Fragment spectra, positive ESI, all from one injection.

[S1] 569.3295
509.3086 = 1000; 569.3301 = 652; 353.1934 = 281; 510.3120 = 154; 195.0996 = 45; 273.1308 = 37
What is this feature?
Ion C28H50NaO10+, likely [M+Na]+ of C28H50O10; structure open. Class: Prenol lipids. Estimated probability 0.99. RT 301 s.
Peak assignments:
  569.3301: C28H50NaO10+ precursor
  509.3086: C26H46NaO8+ (C2H4O2 lost)
  353.1934: C17H30NaO6+
  195.0996: C9H16NaO3+
Possible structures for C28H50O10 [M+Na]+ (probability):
  Cosmosporaside H, CC(=O)OC(CC(O)C(C)(O)CCC=C(C)C)C(C)=CCOC(C(O)CO)C(O)C(CO)OCC=C(C)C 18%
  not listed 82%

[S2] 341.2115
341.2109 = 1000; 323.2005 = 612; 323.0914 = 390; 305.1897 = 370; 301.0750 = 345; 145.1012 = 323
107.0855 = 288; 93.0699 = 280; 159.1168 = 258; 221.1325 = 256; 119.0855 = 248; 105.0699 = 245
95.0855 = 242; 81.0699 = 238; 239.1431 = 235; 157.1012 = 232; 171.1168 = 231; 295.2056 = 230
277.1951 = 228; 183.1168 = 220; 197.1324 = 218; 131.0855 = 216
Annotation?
Composition C22H29O3+; not identified further. Estimated probability 1.00. RT 301 s.
Peak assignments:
  341.2109: C22H29O3+ precursor
  323.2005: C22H27O2+ (H2O lost)
  305.1897: C22H25O+ (2 H2O lost)
  295.2056: C21H27O+ (CH2O2 lost)
  277.1951: C21H25+ (CH2O2 + H2O lost)
  239.1431: C17H19O+
  221.1325: C17H17+
  197.1324: C15H17+
  183.1168: C14H15+
  171.1168: C13H15+
  159.1168: C12H15+
  157.1012: C12H13+
  145.1012: C11H13+
  131.0855: C10H11+
  119.0855: C9H11+
  107.0855: C8H11+
  105.0699: C8H9+
  95.0855: C7H11+
  93.0699: C7H9+
  81.0699: C6H9+

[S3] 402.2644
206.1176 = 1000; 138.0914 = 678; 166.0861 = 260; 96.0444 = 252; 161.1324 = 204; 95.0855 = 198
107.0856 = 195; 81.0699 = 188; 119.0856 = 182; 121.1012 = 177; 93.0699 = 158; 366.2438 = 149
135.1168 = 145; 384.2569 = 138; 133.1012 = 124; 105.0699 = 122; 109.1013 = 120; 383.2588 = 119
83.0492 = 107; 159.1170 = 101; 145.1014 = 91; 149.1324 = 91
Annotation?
Composition C24H36NO4+; not identified further. Estimated probability 1.00. RT 302 s.
Peak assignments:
  366.2438: C24H32NO2+ (2 H2O lost)
  206.1176: C12H16NO2+
  166.0861: C9H12NO2+
  161.1324: C12H17+
  159.1170: C12H15+
  149.1324: C11H17+
  145.1014: C11H13+
  138.0914: C8H12NO+
  135.1168: C10H15+
  133.1012: C10H13+
  121.1012: C9H13+
  119.0856: C9H11+
  109.1013: C8H13+
  107.0856: C8H11+
  105.0699: C8H9+
  96.0444: C5H6NO+
  95.0855: C7H11+
  93.0699: C7H9+
  83.0492: C5H7O+
  81.0699: C6H9+

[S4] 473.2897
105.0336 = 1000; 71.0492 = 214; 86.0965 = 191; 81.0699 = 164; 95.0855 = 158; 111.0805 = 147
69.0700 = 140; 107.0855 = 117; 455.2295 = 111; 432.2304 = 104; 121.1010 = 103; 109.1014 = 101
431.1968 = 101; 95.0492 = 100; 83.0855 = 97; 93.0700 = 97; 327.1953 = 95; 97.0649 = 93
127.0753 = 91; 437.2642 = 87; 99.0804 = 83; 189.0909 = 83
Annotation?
Formula only (level 4): ion C28H41O6+; adduct uncertain. RT 303 s.
Peak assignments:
  327.1953: C21H27O3+
  189.0909: C12H13O2+
  127.0753: C7H11O2+
  121.1010: C9H13+
  111.0805: C7H11O+
  109.1014: C8H13+
  107.0855: C8H11+
  105.0336: C7H5O+
  99.0804: C6H11O+
  97.0649: C6H9O+
  95.0855: C7H11+
  95.0492: C6H7O+
  93.0700: C7H9+
  83.0855: C6H11+
  81.0699: C6H9+
  71.0492: C4H7O+
  69.0700: C5H9+

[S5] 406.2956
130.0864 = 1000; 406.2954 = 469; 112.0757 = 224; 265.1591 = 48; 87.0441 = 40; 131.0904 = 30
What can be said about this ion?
Composition C24H40NO4+; not identified further. Estimated probability 0.98. RT 306 s.
Peak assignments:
  406.2954: C24H40NO4+ precursor
  130.0864: C6H12NO2+
  112.0757: C6H10NO+

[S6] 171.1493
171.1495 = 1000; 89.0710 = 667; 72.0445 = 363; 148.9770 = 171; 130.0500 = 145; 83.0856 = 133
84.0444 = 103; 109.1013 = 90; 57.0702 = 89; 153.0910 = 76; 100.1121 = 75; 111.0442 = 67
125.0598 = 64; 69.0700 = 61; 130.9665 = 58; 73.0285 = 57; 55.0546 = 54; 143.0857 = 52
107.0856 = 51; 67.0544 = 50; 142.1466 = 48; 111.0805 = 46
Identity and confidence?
Ion C9H19N2O+, likely [M+H]+ of C9H18N2O; structure open. Estimated probability 0.92. RT 307 s.
Peak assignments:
  171.1495: C9H19N2O+ precursor
  111.0805: C7H11O+ (C2H8N2 lost)
  109.1013: C8H13+ (CH6N2O lost)
  107.0856: C8H11+ (CH8N2O lost)
  100.1121: C6H14N+ (C3H5NO lost)
  89.0710: C3H9N2O+ (C6H10 lost)
  84.0444: C4H6NO+ (C5H13N lost)
  83.0856: C6H11+ (C3H8N2O lost)
  72.0445: C3H6NO+ (C6H13N lost)
  69.0700: C5H9+
  67.0544: C5H7+
  57.0702: C4H9+
  55.0546: C4H7+
Possible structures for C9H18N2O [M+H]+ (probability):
  3-Cyclohexyl-1,1-dimethylurea, CN(C)C(=O)NC1CCCCC1 14%
  not listed 86%

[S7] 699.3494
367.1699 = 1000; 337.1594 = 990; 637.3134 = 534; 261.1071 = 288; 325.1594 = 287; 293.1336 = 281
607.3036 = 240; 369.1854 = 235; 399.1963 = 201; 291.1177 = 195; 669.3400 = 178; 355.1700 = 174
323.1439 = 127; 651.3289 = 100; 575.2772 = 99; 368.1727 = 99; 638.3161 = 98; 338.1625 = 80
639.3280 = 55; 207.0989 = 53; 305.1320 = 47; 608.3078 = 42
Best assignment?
No annotation. RT 307 s.

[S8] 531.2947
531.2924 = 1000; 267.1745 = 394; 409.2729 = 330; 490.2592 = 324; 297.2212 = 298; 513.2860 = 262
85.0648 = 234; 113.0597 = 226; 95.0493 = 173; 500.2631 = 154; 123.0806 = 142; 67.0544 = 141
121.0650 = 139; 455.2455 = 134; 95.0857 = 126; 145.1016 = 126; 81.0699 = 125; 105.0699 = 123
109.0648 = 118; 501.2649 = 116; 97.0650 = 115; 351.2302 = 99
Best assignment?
Composition C30H43O8+; not identified further. Estimated probability 0.98. RT 308 s.
Peak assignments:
  531.2924: C30H43O8+ precursor
  513.2860: C30H41O7+ (H2O lost)
  409.2729: C27H37O3+
  297.2212: C21H29O+
  267.1745: C19H23O+
  145.1016: C11H13+
  123.0806: C8H11O+
  121.0650: C8H9O+
  113.0597: C6H9O2+
  109.0648: C7H9O+
  105.0699: C8H9+
  97.0650: C6H9O+
  95.0857: C7H11+
  95.0493: C6H7O+
  85.0648: C5H9O+
  81.0699: C6H9+
  67.0544: C5H7+

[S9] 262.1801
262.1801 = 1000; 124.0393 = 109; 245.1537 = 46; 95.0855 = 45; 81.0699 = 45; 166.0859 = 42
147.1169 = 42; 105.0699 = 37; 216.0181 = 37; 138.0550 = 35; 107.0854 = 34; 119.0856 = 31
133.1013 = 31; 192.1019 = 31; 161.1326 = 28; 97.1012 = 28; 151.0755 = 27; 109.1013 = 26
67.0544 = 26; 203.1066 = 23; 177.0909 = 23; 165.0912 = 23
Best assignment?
Composition C16H24NO2+; not identified further. Estimated probability 1.00. RT 309 s.
Peak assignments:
  262.1801: C16H24NO2+ precursor
  245.1537: C16H21O2+ (NH3 lost)
  203.1066: C13H15O2+ (C3H9N lost)
  192.1019: C11H14NO2+ (C5H10 lost)
  177.0909: C11H13O2+ (C5H11N lost)
  166.0859: C9H12NO2+ (C7H12 lost)
  165.0912: C10H13O2+ (C6H11N lost)
  161.1326: C12H17+
  151.0755: C9H11O2+
  147.1169: C11H15+
  138.0550: C7H8NO2+
  133.1013: C10H13+
  124.0393: C6H6NO2+
  119.0856: C9H11+
  109.1013: C8H13+
  107.0854: C8H11+
  105.0699: C8H9+
  97.1012: C7H13+
  95.0855: C7H11+
  81.0699: C6H9+
  67.0544: C5H7+

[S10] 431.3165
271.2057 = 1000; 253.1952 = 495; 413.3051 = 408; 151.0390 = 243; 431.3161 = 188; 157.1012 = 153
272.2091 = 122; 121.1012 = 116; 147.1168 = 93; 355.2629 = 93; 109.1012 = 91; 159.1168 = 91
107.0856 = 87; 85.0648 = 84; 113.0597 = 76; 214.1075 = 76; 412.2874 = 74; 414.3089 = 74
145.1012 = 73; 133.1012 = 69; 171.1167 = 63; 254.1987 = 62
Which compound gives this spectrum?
Composition C27H43O4+; not identified further. Class: Steroids and steroid derivatives. Estimated probability 1.00. RT 310 s.
Peak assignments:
  431.3161: C27H43O4+ precursor
  413.3051: C27H41O3+ (H2O lost)
  355.2629: C24H35O2+ (C3H8O2 lost)
  271.2057: C19H27O+
  253.1952: C19H25+
  171.1167: C13H15+
  159.1168: C12H15+
  157.1012: C12H13+
  151.0390: C8H7O3+
  147.1168: C11H15+
  145.1012: C11H13+
  133.1012: C10H13+
  121.1012: C9H13+
  113.0597: C6H9O2+
  109.1012: C8H13+
  107.0856: C8H11+
  85.0648: C5H9O+

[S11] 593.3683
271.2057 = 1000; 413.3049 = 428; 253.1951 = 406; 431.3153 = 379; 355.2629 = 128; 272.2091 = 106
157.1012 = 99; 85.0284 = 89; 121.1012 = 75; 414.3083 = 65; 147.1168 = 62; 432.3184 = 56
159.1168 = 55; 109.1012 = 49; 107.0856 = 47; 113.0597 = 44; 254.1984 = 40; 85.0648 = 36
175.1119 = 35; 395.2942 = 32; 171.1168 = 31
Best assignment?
Ion C33H53O9+, likely [M+H]+ of C33H52O9; structure open. Class: Steroids and steroid derivatives. Estimated probability 0.94. RT 311 s.
Peak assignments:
  431.3153: C27H43O4+
  413.3049: C27H41O3+
  355.2629: C24H35O2+
  271.2057: C19H27O+
  253.1951: C19H25+
  159.1168: C12H15+
  157.1012: C12H13+
  147.1168: C11H15+
  121.1012: C9H13+
  113.0597: C6H9O2+
  109.1012: C8H13+
  107.0856: C8H11+
  85.0284: C4H5O2+

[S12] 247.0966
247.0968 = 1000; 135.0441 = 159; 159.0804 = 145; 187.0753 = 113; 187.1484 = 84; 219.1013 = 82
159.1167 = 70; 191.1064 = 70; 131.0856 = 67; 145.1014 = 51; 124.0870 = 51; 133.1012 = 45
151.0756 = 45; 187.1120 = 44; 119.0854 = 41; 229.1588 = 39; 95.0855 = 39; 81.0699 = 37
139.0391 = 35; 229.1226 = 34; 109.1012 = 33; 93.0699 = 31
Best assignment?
Composition C14H15O4+; not identified further. Estimated probability 1.00. RT 311 s.
Peak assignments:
  247.0968: C14H15O4+ precursor
  219.1013: C13H15O3+ (CO lost)
  191.1064: C12H15O2+ (C2O2 lost)
  187.0753: C12H11O2+ (C2H4O2 lost)
  159.1167: C12H15+ (C2O4 lost)
  159.0804: C11H11O+ (C3H4O3 lost)
  151.0756: C9H11O2+ (C5H4O2 lost)
  145.1014: C11H13+
  139.0391: C7H7O3+
  135.0441: C8H7O2+
  133.1012: C10H13+
  131.0856: C10H11+
  119.0854: C9H11+
  95.0855: C7H11+
  93.0699: C7H9+
  81.0699: C6H9+

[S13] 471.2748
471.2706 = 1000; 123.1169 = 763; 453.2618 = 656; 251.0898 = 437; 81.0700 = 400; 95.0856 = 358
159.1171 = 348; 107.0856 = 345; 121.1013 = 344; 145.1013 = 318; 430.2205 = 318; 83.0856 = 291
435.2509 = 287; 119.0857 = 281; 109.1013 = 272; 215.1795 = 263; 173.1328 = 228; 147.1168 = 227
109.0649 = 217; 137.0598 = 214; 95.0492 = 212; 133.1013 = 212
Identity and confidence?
Composition C28H39O6+; not identified further. Estimated probability 0.97. RT 311 s.
Peak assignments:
  471.2706: C28H39O6+ precursor
  215.1795: C16H23+
  173.1328: C13H17+
  159.1171: C12H15+
  147.1168: C11H15+
  145.1013: C11H13+
  137.0598: C8H9O2+
  133.1013: C10H13+
  123.1169: C9H15+
  121.1013: C9H13+
  119.0857: C9H11+
  109.1013: C8H13+
  109.0649: C7H9O+
  107.0856: C8H11+
  95.0856: C7H11+
  95.0492: C6H7O+
  83.0856: C6H11+
  81.0700: C6H9+

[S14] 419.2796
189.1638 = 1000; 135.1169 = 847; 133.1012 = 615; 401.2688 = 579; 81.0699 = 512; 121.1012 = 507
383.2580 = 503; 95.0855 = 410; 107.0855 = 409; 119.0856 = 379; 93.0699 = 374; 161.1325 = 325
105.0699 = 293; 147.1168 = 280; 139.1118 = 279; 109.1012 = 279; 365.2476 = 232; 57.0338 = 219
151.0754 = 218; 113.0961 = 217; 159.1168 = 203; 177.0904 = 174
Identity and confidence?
Ion C25H39O5+, likely [M+H]+ of C25H38O5; structure open. Estimated probability 0.86. RT 312 s.
Peak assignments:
  401.2688: C25H37O4+ (H2O lost)
  383.2580: C25H35O3+ (2 H2O lost)
  365.2476: C25H33O2+ (3 H2O lost)
  189.1638: C14H21+
  177.0904: C11H13O2+
  161.1325: C12H17+
  159.1168: C12H15+
  151.0754: C9H11O2+
  147.1168: C11H15+
  139.1118: C9H15O+
  135.1169: C10H15+
  133.1012: C10H13+
  121.1012: C9H13+
  119.0856: C9H11+
  113.0961: C7H13O+
  109.1012: C8H13+
  107.0855: C8H11+
  105.0699: C8H9+
  95.0855: C7H11+
  93.0699: C7H9+
  81.0699: C6H9+
  57.0338: C3H5O+

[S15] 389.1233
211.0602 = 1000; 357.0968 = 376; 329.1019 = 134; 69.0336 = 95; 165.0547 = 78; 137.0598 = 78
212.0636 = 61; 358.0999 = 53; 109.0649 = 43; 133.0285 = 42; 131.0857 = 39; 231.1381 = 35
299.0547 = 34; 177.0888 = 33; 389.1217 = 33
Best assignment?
Neutral formula C20H20O8 ([M+H]+); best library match 3-O-methylfunicone, SMILES CC=Cc1occ(C(=O)c2c(OC)cc(OC)cc2C(=O)OC)c(=O)c1OC. (Organic oxygen compounds / Organooxygen compounds). RT 312 s.
Peak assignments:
  389.1217: C20H21O8+ precursor
  357.0968: C19H17O7+ (CH4O lost)
  329.1019: C18H17O6+ (*c1cc(OC)cc(OC)c1C(=O)c1coc(C=CC)c(OC)c1=O)
  299.0547: C16H11O6+ (C4H10O2 lost)
  211.0602: C10H11O5+
  165.0547: C9H9O3+ (*c1coc(C=CC)c(OC)c1=O)
  137.0598: C8H9O2+
  133.0285: C8H5O2+
  109.0649: C7H9O+
  69.0336: C4H5O+

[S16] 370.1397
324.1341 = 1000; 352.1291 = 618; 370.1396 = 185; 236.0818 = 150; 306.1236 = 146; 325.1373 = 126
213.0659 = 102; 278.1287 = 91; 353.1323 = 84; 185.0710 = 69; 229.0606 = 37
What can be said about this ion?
Ion C19H20N3O5+, likely [M+H]+ of C19H19N3O5; structure open. Estimated probability 1.00. RT 314 s.
Peak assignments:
  370.1396: C19H20N3O5+ precursor
  352.1291: C19H18N3O4+ (H2O lost)
  324.1341: C18H18N3O3+ (CH2O2 lost)
  306.1236: C18H16N3O2+ (CH2O2 + H2O lost)
  278.1287: C17H16N3O+ (C2H4O4 lost)
  236.0818: C14H10N3O+
  213.0659: C12H9N2O2+
  185.0710: C11H9N2O+

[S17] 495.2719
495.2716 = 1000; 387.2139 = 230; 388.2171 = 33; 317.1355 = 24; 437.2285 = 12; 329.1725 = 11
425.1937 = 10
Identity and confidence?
Ion C28H40NaO6+, likely [M+Na]+ of C28H40O6; structure open. Estimated probability 0.98. RT 314 s.
Peak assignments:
  495.2716: C28H40NaO6+ precursor
  437.2285: C25H34NaO5+ (C3H6O lost)
  425.1937: C23H30NaO6+ (C5H10 lost)
  387.2139: C21H32NaO5+
  329.1725: C18H26NaO4+
  317.1355: C16H22NaO5+

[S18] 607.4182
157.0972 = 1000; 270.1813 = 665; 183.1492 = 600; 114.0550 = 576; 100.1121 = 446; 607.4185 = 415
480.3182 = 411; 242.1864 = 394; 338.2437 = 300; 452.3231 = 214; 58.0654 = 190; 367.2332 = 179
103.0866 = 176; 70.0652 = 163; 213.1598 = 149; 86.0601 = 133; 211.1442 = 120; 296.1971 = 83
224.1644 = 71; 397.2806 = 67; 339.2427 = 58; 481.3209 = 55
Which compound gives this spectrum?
Ion C31H55N6O6+, likely [M+H]+ of C31H54N6O6; structure open. Estimated probability 0.99. RT 315 s.
Peak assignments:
  607.4185: C31H55N6O6+ precursor
  480.3182: C24H42N5O5+
  452.3231: C23H42N5O4+
  397.2806: C20H37N4O4+
  367.2332: C18H31N4O4+
  339.2427: C22H31N2O+
  338.2437: C18H32N3O3+
  296.1971: C15H26N3O3+
  270.1813: C13H24N3O3+
  242.1864: C12H24N3O2+
  224.1644: C13H22NO2+
  213.1598: C11H21N2O2+
  211.1442: C11H19N2O2+
  183.1492: C10H19N2O+
  157.0972: C7H13N2O2+
  114.0550: C5H8NO2+
  103.0866: C4H11N2O+
  100.1121: C6H14N+
  86.0601: C4H8NO+
  70.0652: C4H8N+
  58.0654: C3H8N+

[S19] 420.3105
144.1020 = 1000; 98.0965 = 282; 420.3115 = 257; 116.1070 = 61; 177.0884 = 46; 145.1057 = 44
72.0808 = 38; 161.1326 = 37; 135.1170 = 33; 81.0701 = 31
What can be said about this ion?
Ion C25H42NO4+, likely [M+H]+ of C25H41NO4; structure open. Estimated probability 0.85. RT 318 s.
Peak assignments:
  420.3115: C25H42NO4+ precursor
  144.1020: C7H14NO2+
  116.1070: C6H14NO+
  98.0965: C6H12N+

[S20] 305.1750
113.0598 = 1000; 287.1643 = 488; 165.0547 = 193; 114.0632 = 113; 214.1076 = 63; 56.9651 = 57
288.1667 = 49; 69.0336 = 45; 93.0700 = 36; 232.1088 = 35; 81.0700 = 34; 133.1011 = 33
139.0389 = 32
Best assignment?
Composition C18H25O4+; not identified further. Estimated probability 1.00. RT 320 s.
Peak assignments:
  287.1643: C18H23O3+ (H2O lost)
  165.0547: C9H9O3+
  113.0598: C6H9O2+
  69.0336: C4H5O+

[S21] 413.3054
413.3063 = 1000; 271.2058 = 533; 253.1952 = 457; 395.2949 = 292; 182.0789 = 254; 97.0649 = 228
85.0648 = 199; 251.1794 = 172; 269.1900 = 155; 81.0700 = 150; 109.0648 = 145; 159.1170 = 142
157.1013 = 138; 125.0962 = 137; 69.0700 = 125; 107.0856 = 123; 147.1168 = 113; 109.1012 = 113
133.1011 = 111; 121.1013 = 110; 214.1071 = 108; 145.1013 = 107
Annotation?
Composition C27H41O3+; not identified further. Class: Steroids and steroid derivatives. Estimated probability 0.99. RT 320 s.
Peak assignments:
  413.3063: C27H41O3+ precursor
  395.2949: C27H39O2+ (H2O lost)
  271.2058: C19H27O+
  269.1900: C19H25O+
  253.1952: C19H25+
  251.1794: C19H23+
  159.1170: C12H15+
  157.1013: C12H13+
  147.1168: C11H15+
  145.1013: C11H13+
  133.1011: C10H13+
  125.0962: C8H13O+
  121.1013: C9H13+
  109.1012: C8H13+
  109.0648: C7H9O+
  107.0856: C8H11+
  97.0649: C6H9O+
  85.0648: C5H9O+
  81.0700: C6H9+
  69.0700: C5H9+

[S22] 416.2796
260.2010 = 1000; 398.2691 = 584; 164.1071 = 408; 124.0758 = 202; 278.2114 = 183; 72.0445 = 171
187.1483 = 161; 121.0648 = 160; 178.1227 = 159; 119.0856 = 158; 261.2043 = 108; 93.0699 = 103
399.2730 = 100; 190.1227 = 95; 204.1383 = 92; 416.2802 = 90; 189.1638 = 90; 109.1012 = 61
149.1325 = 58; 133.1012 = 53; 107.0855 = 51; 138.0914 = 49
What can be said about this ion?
Ion C25H38NO4+, likely [M+H]+ of C25H37NO4; structure open. Estimated probability 0.79. RT 321 s.
Peak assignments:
  416.2802: C25H38NO4+ precursor
  398.2691: C25H36NO3+ (H2O lost)
  278.2114: C17H28NO2+
  260.2010: C17H26NO+
  204.1383: C13H18NO+
  190.1227: C12H16NO+
  189.1638: C14H21+
  187.1483: C14H19+
  178.1227: C11H16NO+
  164.1071: C10H14NO+
  149.1325: C11H17+
  138.0914: C8H12NO+
  133.1012: C10H13+
  124.0758: C7H10NO+
  121.0648: C8H9O+
  119.0856: C9H11+
  109.1012: C8H13+
  107.0855: C8H11+
  93.0699: C7H9+
  72.0445: C3H6NO+

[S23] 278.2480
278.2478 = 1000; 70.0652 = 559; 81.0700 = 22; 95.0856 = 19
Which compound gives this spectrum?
Ion C18H32NO+, likely [M+H]+ of C18H31NO; structure open. Estimated probability 0.74. RT 322 s.
Peak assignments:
  278.2478: C18H32NO+ precursor
  81.0700: C6H9+
  70.0652: C4H8N+

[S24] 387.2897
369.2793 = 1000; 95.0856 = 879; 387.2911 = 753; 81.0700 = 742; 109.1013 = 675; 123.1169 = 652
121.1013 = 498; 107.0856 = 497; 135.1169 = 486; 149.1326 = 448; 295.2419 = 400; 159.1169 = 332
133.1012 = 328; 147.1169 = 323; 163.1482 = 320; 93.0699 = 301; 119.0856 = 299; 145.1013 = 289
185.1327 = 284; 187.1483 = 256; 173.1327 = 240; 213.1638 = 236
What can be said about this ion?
Composition C25H39O3+; not identified further. Estimated probability 1.00. RT 322 s.
Peak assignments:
  387.2911: C25H39O3+ precursor
  369.2793: C25H37O2+ (H2O lost)
  295.2419: C22H31+ (C3H8O3 lost)
  213.1638: C16H21+
  187.1483: C14H19+
  185.1327: C14H17+
  173.1327: C13H17+
  163.1482: C12H19+
  159.1169: C12H15+
  149.1326: C11H17+
  147.1169: C11H15+
  145.1013: C11H13+
  135.1169: C10H15+
  133.1012: C10H13+
  123.1169: C9H15+
  121.1013: C9H13+
  119.0856: C9H11+
  109.1013: C8H13+
  107.0856: C8H11+
  95.0856: C7H11+
  93.0699: C7H9+
  81.0700: C6H9+

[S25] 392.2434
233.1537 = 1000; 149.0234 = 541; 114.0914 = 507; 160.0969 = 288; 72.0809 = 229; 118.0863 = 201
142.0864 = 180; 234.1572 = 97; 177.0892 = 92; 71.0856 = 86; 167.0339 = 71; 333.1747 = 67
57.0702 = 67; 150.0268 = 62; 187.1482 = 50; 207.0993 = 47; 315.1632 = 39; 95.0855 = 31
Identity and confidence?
Composition C22H34NO5+; not identified further. Estimated probability 1.00. RT 323 s.
Peak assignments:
  233.1537: C15H21O2+
  187.1482: C14H19+
  167.0339: C8H7O4+
  160.0969: C7H14NO3+
  149.0234: C8H5O3+
  142.0864: C7H12NO2+
  118.0863: C5H12NO2+
  114.0914: C6H12NO+
  72.0809: C4H10N+
  71.0856: C5H11+
  57.0702: C4H9+

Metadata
Source: Alternaria
Mass spectrometer: Q Exactive
Preparation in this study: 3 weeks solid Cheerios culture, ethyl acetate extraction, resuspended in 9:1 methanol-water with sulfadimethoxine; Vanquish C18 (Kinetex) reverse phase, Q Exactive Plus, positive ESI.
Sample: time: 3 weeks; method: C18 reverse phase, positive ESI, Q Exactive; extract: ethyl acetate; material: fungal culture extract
Title: Chemical and Genetic Fungal Diversity
